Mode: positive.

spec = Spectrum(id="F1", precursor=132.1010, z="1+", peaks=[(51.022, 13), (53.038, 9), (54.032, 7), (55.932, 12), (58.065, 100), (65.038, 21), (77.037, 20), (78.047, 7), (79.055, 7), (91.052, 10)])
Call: Ion formula C6H14NO2+; adduct and structure open. Eluted at 1.8 min.
Chance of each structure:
28% Alanine betaine, CC(C(=O)[O-])[N+](C)(C)C as [M+H]+
7% (2-methoxy-2-oxoethyl)-trimethylazanium, COC(=O)C[N+](C)(C)C as [M]+
4% Beta-alanine betaine, C[N+](C)(C)CCC(=O)[O-] as [M+H]+
4% (3-hydroxy-2-oxopropyl)-trimethylazanium, C[N+](C)(C)CC(=O)CO as [M]+
57% something else
Peak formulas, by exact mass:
79.055 C6H7+ loss of 2 H2O + NH3
65.038 C5H5+ loss of CH9NO2
58.065 C3H8N+ loss of C3H6O2
54.032 C3H4N+ loss of C3H10O2
53.038 C4H5+ loss of C2H9NO2
51.022 C4H3+ loss of C2H11NO2

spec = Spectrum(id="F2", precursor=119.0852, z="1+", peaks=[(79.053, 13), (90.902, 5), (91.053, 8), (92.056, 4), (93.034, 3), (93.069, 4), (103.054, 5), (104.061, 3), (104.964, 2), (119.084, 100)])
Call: Ion formula C9H11+; adduct and structure open. Eluted at 2.2 min.
Peak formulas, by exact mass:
119.084 precursor
103.054 C8H7+ loss of CH4
93.069 C7H9+ loss of C2H2
91.053 C7H7+ loss of C2H4
79.053 C6H7+ loss of C3H4

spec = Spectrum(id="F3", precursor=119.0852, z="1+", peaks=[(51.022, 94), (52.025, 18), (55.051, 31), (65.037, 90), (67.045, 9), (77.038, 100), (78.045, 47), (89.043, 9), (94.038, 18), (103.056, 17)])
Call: Ion formula C9H11+; adduct and structure open. Eluted at 2.2 min.
Peak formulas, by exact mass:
77.038 C6H5+ loss of C3H6
65.037 C5H5+ loss of C4H6
51.022 C4H3+ loss of C5H8

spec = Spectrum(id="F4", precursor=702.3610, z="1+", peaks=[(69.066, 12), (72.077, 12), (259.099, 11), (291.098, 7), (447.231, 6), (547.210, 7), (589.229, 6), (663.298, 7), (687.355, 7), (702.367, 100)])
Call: Unassigned. Eluted at 1.8 min.

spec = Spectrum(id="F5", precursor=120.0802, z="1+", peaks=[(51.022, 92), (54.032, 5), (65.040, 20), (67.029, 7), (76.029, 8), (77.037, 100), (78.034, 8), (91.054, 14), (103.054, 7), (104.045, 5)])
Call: Ion formula C8H10N+; adduct and structure open. Class: Benzene and substituted derivatives. Eluted at 1.1 min.
Peak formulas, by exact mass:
103.054 C8H7+ loss of NH3
91.054 C7H7+ loss of CH3N
78.034 C5H4N+ loss of C3H6
77.037 C6H5+ loss of C2H5N
65.040 C5H5+ loss of C3H5N
51.022 C4H3+ loss of C4H7N

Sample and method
Species: Antarctic bacteria
Instrument: Agilent QTOF
Study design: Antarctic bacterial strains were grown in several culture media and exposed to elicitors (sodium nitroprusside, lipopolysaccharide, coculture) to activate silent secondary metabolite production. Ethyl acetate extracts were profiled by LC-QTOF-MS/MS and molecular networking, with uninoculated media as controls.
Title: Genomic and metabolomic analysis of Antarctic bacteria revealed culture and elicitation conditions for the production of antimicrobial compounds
